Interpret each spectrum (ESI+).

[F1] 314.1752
strong (>30%): 58.0658 [C3H8N+] 314.1748 [C19H24NO3+ precursor]
medium (5-30%): 107.0491 [C7H7O+] 269.1171 [C17H17O3+]
weak (<5%): 121.0647 [C8H9O+] 137.0597 [C8H9O2+] 143.0490 [C10H7O+] 145.0649 [C10H9O+] 147.0802 [C10H11O+] 151.0754 [C9H11O2+] 175.0753 [C11H11O2+] 192.1015 209.0962 [C15H13O+] 237.0910 [C16H13O2+] 239.1066 [C16H15O2+] 271.1329 [C17H19O3+]
Best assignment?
[M]+ of Lotusine (C19H24NO3); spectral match. COc1cc2c(cc1O)CC[N+](C)(C)C2Cc1ccc(O)cc1 The isomer Magnocurarine (COc1cc2c(cc1O)C(Cc1ccc(O)cc1)[N+](C)(C)CC2) fits about as well. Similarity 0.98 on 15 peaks. Retention 5.4 min. Collision energy 30.

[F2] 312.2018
strong (>30%): 73.0290 [C3H5O2+] 89.0599 [C4H9O2+] 101.0599 [C5H9O2+] 312.2016 [C13H30NO7+ precursor]
medium (5-30%): 84.0808 86.0964 88.0394 98.9193 103.0390 [C4H7O3+] 107.0494 [C7H7O+] 116.0716 133.0859 134.0447 137.0589 [C8H9O2+] 159.0733 224.0814 239.1487 [C10H23O6+] 267.1440 [C11H23O7+]
Identity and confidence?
The ion is C13H30NO7+. Retention 5.5 min. Collision energy 30.

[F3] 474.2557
strong (>30%): 72.0813 [C4H10N+] 86.0964 [C5H12N+] 129.1023 [C6H13N2O+] 165.0548 [C9H9O3+] 201.1238 [C9H17N2O3+] 229.1186 [C10H17N2O4+] 286.1397 [C12H20N3O5+] 385.2092 [C17H29N4O6+]
medium (5-30%): 70.0658 [C4H8N+] 157.0977 [C7H13N2O2+] 159.0805 [C11H11O+] 184.0615 [C9H6N5+] 195.0112 244.0933 [C9H14N3O5+] 246.1456 [C10H20N3O4+] 357.2135 [C16H29N4O5+] 474.2528 [C20H36N5O8+ precursor]
What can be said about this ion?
Likely formula C20H35N5O8 ([M+H]+, ion C20H36N5O8+). Likely class: Polypeptides. Retention 5.5 min. Collision energy 30.

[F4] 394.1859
strong (>30%): 247.1331 [C15H19O3+] 394.1848 [C20H28NO7+ precursor]
medium (5-30%): 93.0699 [C7H9+] 95.0491 [C6H7O+] 105.0699 [C8H9+] 109.0647 [C7H9O+] 119.0857 [C9H11+] 145.1013 [C11H13+] 157.1015 [C12H13+] 161.0964 [C11H13O+] 173.1324 [C13H17+] 175.1113 [C12H15O+] 187.1116 [C13H15O+] 201.1266 [C14H17O+] 203.1069 [C13H15O2+] 211.1117 [C15H15O+] 229.1225 [C15H17O2+] 240.0871 [C11H14NO5+]
Identity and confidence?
The ion is C20H28NO7+. Retention 5.5 min. Collision energy 30.

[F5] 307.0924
strong (>30%): 70.0656 [C4H8N+] 112.0867 130.0650 [C9H8N+] 157.0760 [C10H9N2+] 158.0601 [C10H8NO+] 175.0865 [C10H11N2O+] 261.0867 [C13H13N2O4+]
medium (5-30%): 86.0967 99.0438 [C5H7O2+] 107.0491 [C7H7O+] 131.9735 146.0598 [C9H8NO+] 201.0656 [C11H9N2O2+] 203.0811 [C11H11N2O2+] 243.0765 [C13H11N2O3+] 284.0213 289.0815 [C14H13N2O5+] 307.0923 [C14H15N2O6+ precursor]
Which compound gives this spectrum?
Likely formula C14H14N2O6 ([M+H]+, ion C14H15N2O6+). Retention 5.5 min. Collision energy 30.

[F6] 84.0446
strong (>30%): 56.0501 [C3H6N+] 84.0445 [C4H6NO+ precursor]
weak (<5%): 53.0030 [C3HO+] 53.0165 55.0548 67.0546
Best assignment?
The ion is C4H6NO+. May be an in-source fragment. Retention 5.5 min. Collision energy 30.

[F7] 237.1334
strong (>30%): 87.0441 [C4H7O2+]
medium (5-30%): 105.0335 [C7H5O+]
weak (<5%): 59.0497
Annotation?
Likely formula C10H20O6 ([M+H]+, ion C10H21O6+). Retention 5.6 min. Collision energy 30.

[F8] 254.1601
strong (>30%): 87.0441 [C4H7O2+]
medium (5-30%): 89.0599 [C4H9O2+] 98.9844 237.1322 [C10H21O6+]
weak (<5%): 59.0497 84.0806 85.9483 119.9256 186.8840
What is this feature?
The ion is C10H24NO6+. Retention 5.6 min. Collision energy 30.

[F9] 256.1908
strong (>30%): 256.1906 [C14H26NO3+ precursor]
medium (5-30%): 220.1697 [C14H22NO+] 238.1802 [C14H24NO2+]
weak (<5%): 69.0704 70.0657 [C4H8N+] 96.0807 [C6H10N+] 239.1833
Identity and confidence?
Likely formula C14H25NO3 ([M+H]+, ion C14H26NO3+). Retention 5.6 min. Collision energy 30.

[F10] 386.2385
strong (>30%): 87.0442 [C4H7O2+] 89.0598 [C4H9O2+] 103.0389 [C4H7O3+] 133.0859 341.1808 [C14H29O9+] 386.2387 [C16H36NO9+ precursor]
medium (5-30%): 131.0705 [C6H11O3+] 147.0648 [C6H11O4+] 175.0968 [C8H15O4+] 177.1118 [C8H17O4+] 191.0910 [C8H15O5+] 235.1181 313.1866 [C13H29O8+] 342.1848
weak (<5%): 167.0705 207.1229 295.1750 323.1695 [C14H27O8+]
Identity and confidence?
Likely formula C16H32O9 ([M+NH4]+, ion C16H36NO9+). Retention 5.6 min. Collision energy 30.
Candidates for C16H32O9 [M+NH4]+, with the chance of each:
  CCOC(=O)COCCOCCOCCOCCOCCOCCO: 14%
  other: 86%

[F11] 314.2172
strong (>30%): 89.0597 [C4H9O2+] 133.0858 297.1907 [C13H29O7+]
medium (5-30%): 58.0657 59.0497 [C3H7O+] 86.0965 87.0439 [C4H7O2+] 90.0546 107.0490 [C7H7O+] 130.0499 177.1119 197.1283 239.1487 [C10H23O6+]
weak (<5%): 70.0655 84.0446 103.0754 129.0656 221.1381
Best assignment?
Likely formula C13H28O7 ([M+NH4]+, ion C13H32NO7+). Likely class: Organooxygen compounds. Retention 5.6 min. Collision energy 30.
Candidates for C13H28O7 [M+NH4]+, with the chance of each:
  OCCCOCCOCCOCCOCCOCCO: 30%
  hexaethylene glycol monomethyl ether, COCCOCCOCCOCCOCCOCCO: 30%
  CC(O)COCCOCCOCCOCCOCCO: 6%
  other: 34%

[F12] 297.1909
strong (>30%): 89.0597 [C4H9O2+] 133.0858
medium (5-30%): 59.0498 [C3H7O+] 73.0288 [C3H5O2+] 87.0442 [C4H7O2+] 103.0388 [C4H7O3+] 120.0807 177.1117 [C8H17O4+] 239.1490 [C10H23O6+] 281.1221 297.1912 [C13H29O7+ precursor]
weak (<5%): 103.0753 107.0700 [C4H11O3+] 117.0547 130.0858 131.0703 166.0496 263.1115
What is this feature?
Likely formula C13H28O7 ([M+H]+, ion C13H29O7+). Retention 5.6 min. Collision energy 30.
Candidates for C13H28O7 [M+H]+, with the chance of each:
  hexaethylene glycol monomethyl ether, COCCOCCOCCOCCOCCOCCO: 19%
  CC(CO)OCCOCCOCCOCCOCCO (in silico): 11%
  OCCCOCCOCCOCCOCCOCCO: 10%
  CC(O)COCCOCCOCCOCCOCCO: 9%
  other: 51%

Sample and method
Mass spectrometer: Thermo Scientific Q Exactive Plus
